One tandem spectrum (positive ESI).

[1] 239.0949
HIGH, 50-100%: 105.034 [C7H5O+]; 127.039 [C6H7O3+]; 207.069 [C8H15O4S+]; 239.095 [C9H19O5S+ (precursor)] | MID, 10-50%: 85.029 [C4H5O2+]; 89.060 [C4H9O2+]; 97.029 [C5H5O2+]; 99.008 [C4H3O3+]; 99.044 [C5H7O2+]; 103.039 [C4H7O3+]; 159.065 [C7H11O4+]; 163.075 | LOW, 0-10%: 75.045 [C3H7O2+]; 83.049 [C5H7O+]; 87.044 [C4H7O2+]; 101.060 [C5H9O2+]; 104.992; 113.024 [C5H5O3+]; 113.060 [C6H9O2+]; 129.055 [C6H9O3+]; 133.086 [C6H13O3+]; 145.050 [C6H9O4+]
Formula only (level 4): C9H18O5S, [M+H]+. Retention time: 38 s.

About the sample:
Source given for the study: environmental samples
Mass spectrometer: Q Exactive
Material: reef water dissolved organic matter
Setting: coral reef
Dataset: Moorea2021 Diel PearlJam Recharge
